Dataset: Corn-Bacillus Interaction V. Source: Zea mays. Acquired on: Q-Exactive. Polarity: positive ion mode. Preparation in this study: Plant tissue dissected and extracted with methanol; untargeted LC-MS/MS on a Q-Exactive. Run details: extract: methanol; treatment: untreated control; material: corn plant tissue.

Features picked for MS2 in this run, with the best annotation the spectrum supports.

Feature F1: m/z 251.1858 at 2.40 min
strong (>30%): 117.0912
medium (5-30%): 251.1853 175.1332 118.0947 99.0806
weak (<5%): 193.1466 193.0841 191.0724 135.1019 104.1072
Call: Ion C12H27O5+, likely [M+H]+ of C12H26O5; structure open. Likely class: Organooxygen compounds. Estimated probability 0.98.
Fragment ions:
- m/z 251.1853 precursor
- m/z 175.1332 C9H19O3+ (C3H8O2 lost)
- m/z 135.1019 C6H15O3+
- m/z 117.0912 C6H13O2+
- m/z 99.0806 C6H11O+
Candidates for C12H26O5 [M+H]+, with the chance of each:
- CC(O)COCC(C)OC(C)COCC(C)O (0.29)
- Tetrapropylene glycol, CC(O)COC(C)COC(C)COC(C)CO (0.18)
- CC(O)COC(C)COCC(C)OCC(C)O (0.17)
- 1-[2-[2-(2-hydroxypropoxy)propoxy]propoxy]propan-2-ol, CC(O)COCC(C)OCC(C)OCC(C)O (0.09)
- 3-[3-[3-(3-hydroxypropoxy)propoxy]propoxy]propan-1-ol, OCCCOCCCOCCCOCCCO (0.09)
- something else (0.18)

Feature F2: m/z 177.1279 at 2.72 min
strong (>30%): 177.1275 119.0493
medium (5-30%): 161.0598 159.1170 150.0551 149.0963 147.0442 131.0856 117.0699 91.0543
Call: The ion is C12H17O+. Estimated probability 0.99.
Fragment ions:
- m/z 177.1275 precursor
- m/z 159.1170 C12H15+ (H2O lost)
- m/z 149.0963 C10H13O+ (C2H4 lost)
- m/z 131.0856 C10H11+ (C2H6O lost)
- m/z 119.0493 C8H7O+ (C4H10 lost)
- m/z 117.0699 C9H9+ (C3H8O lost)
- m/z 91.0543 C7H7+ (C5H10O lost)

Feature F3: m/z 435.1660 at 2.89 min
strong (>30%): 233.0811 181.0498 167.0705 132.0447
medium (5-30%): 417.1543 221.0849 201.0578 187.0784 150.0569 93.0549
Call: Ion C22H27O9+, likely [M+H]+ of C22H26O9; structure open. Estimated probability 0.91.
Fragment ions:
- m/z 417.1543 C22H25O8+ (H2O lost)
- m/z 233.0811 C13H13O4+
- m/z 181.0498 C9H9O4+
- m/z 167.0705 C9H11O3+
- m/z 93.0549 C3H9O3+
Candidates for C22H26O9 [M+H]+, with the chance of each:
- Ciwujiatone, COc1cc(C(=O)C2COC(c3cc(OC)c(O)c(OC)c3)C2CO)cc(OC)c1O (0.50)
- something else (0.50)

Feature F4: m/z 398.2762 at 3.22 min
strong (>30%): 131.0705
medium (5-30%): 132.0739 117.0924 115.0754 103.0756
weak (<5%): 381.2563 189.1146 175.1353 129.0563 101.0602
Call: Ion C18H40NO8+, likely [M+NH4]+ of C18H36O8; structure open. Estimated probability 0.94.
Fragment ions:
- m/z 131.0705 C6H11O3+
- m/z 115.0754 C6H11O2+
- m/z 103.0756 C5H11O2+
Candidates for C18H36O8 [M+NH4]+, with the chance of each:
- CC(O)COC(C)COC(C)COC(C)COC(C)COC(C)C(=O)O (in silico) (0.14)
- CC(O)COC(C)COC(C)COC(C)C(=O)OC(C)COC(C)CO (0.05)
- something else (0.81)

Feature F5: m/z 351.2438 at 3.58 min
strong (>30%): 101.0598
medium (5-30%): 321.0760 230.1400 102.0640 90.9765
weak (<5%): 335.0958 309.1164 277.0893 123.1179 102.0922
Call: Not annotated.

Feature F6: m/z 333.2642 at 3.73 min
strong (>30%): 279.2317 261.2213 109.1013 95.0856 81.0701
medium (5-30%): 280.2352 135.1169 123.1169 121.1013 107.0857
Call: Level 3: related to the [M+H]+ ion of 13,14-dihydro Prostaglandin F1-alpha, CCCCCC(O)CCC1C(O)CC(O)C1CCCCCCC(=O)O, with -C2H2 (-26.0157 Da). That gives C18H36O5 ([M+H]+). Likely change: C2H2 fewer. The link is tentative.
Fragment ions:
- m/z 279.2317 C18H31O2+ (3 H2O lost)
- m/z 261.2213 C18H29O+ (H8O4 lost)
- m/z 135.1169 C10H15+
- m/z 123.1169 C9H15+
- m/z 121.1013 C9H13+
- m/z 109.1013 C8H13+
- m/z 107.0857 C8H11+
- m/z 95.0856 C7H11+
- m/z 81.0701 C6H9+

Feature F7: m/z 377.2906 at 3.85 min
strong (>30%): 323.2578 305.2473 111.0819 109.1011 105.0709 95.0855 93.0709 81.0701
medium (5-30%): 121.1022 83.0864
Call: The ion is C20H41O6+. Estimated probability 1.00.
Fragment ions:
- m/z 323.2578 C20H35O3+ (3 H2O lost)
- m/z 305.2473 C20H33O2+ (H8O4 lost)
- m/z 121.1022 C9H13+
- m/z 109.1011 C8H13+
- m/z 105.0709 C8H9+
- m/z 95.0855 C7H11+
- m/z 93.0709 C7H9+
- m/z 83.0864 C6H11+
- m/z 81.0701 C6H9+

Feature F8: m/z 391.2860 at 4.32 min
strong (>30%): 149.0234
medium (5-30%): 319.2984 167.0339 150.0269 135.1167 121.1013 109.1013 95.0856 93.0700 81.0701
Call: Ion C24H39O4+, likely [M+H]+ of C24H38O4; structure open. Likely class: Benzene and substituted derivatives. Estimated probability 1.00.
Fragment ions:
- m/z 319.2984 C22H39O+ (C2O3 lost)
- m/z 167.0339 C8H7O4+
- m/z 149.0234 C8H5O3+
- m/z 135.1167 C10H15+
- m/z 121.1013 C9H13+
- m/z 109.1013 C8H13+
- m/z 95.0856 C7H11+
- m/z 93.0700 C7H9+
- m/z 81.0701 C6H9+
Candidates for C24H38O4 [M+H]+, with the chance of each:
- Dioctyl Phthalate, CCCCCCCCOC(=O)c1ccccc1C(=O)OCCCCCCCC (0.07)
- CCCCCCC(C)OC(=O)c1ccccc1C(=O)OC(C)CCCCCC (0.03)
- Diisooctyl phthalate, CC(C)CCCCCOC(=O)c1ccccc1C(=O)OCCCCCC(C)C (0.03)
- something else (0.87)

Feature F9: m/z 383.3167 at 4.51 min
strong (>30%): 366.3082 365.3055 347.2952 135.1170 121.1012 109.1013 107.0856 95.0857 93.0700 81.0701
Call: Level 3: related to the [M+H]+ ion of 8-hydroxy-8-(3-octyloxiran-2-yl)octanoic acid, CCCCCCCCC1OC1C(O)CCCCCCC(=O)O, with +C5H8 (+68.0626 Da). So [M+H]+ of C23H42O4. The link is tentative.
Fragment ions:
- m/z 347.2952 C23H39O2+ (2 H2O lost)
- m/z 135.1170 C10H15+
- m/z 121.1012 C9H13+
- m/z 109.1013 C8H13+
- m/z 107.0856 C8H11+
- m/z 95.0857 C7H11+
- m/z 93.0700 C7H9+
- m/z 81.0701 C6H9+

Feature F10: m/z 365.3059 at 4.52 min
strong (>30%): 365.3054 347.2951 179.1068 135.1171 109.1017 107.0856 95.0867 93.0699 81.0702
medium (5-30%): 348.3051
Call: The ion is C23H41O3+. Estimated probability 1.00.
Fragment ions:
- m/z 365.3054 precursor
- m/z 348.3051 C23H40O2+•
- m/z 347.2951 C23H39O2+ (H2O lost)
- m/z 179.1068 C11H15O2+
- m/z 135.1171 C10H15+
- m/z 109.1017 C8H13+
- m/z 107.0856 C8H11+
- m/z 95.0867 C7H11+
- m/z 93.0699 C7H9+
- m/z 81.0702 C6H9+

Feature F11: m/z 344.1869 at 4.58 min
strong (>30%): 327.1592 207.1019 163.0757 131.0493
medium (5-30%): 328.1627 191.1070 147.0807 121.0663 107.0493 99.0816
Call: Ion C20H26NO4+, likely [M+NH4]+ of C20H22O4; structure open. Estimated probability 0.94.
Fragment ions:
- m/z 327.1592 C20H23O4+ (NH3 lost)
- m/z 207.1019 C12H15O3+
- m/z 191.1070 C12H15O2+
- m/z 163.0757 C10H11O2+
- m/z 147.0807 C10H11O+
- m/z 131.0493 C9H7O+
- m/z 107.0493 C7H7O+
- m/z 99.0816 C6H11O+

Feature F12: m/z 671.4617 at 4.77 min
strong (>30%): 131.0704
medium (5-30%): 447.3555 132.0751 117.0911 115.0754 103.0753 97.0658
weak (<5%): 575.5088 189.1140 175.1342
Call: Not annotated.

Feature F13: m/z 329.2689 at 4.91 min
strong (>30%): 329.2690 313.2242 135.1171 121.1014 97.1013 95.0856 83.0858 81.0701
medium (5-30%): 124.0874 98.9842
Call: The ion is C19H37O4+. Estimated probability 0.99.
Fragment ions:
- m/z 329.2690 precursor
- m/z 135.1171 C10H15+
- m/z 121.1014 C9H13+
- m/z 97.1013 C7H13+
- m/z 95.0856 C7H11+
- m/z 83.0858 C6H11+
- m/z 81.0701 C6H9+

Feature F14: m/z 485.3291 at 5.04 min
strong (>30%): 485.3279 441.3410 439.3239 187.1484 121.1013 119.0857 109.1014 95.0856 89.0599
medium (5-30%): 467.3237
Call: Ion C30H45O5+, likely [M+H]+ of C30H44O5; structure open. Likely class: Prenol lipids. Estimated probability 0.90.
Fragment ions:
- m/z 485.3279 precursor
- m/z 439.3239 C29H43O3+ (CH2O2 lost)
- m/z 187.1484 C14H19+
- m/z 121.1013 C9H13+
- m/z 119.0857 C9H11+
- m/z 109.1014 C8H13+
- m/z 95.0856 C7H11+

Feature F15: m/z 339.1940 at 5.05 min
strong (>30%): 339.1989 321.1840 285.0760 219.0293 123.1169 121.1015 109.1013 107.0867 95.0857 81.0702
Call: Ion C20H28NaO3+, likely [M+Na]+ of C20H28O3; structure open. Estimated probability 0.94.
Fragment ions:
- m/z 321.1840 C20H26NaO2+ (H2O lost)
- m/z 123.1169 C9H15+
- m/z 121.1015 C9H13+
- m/z 109.1013 C8H13+
- m/z 107.0867 C8H11+
- m/z 95.0857 C7H11+
- m/z 81.0702 C6H9+
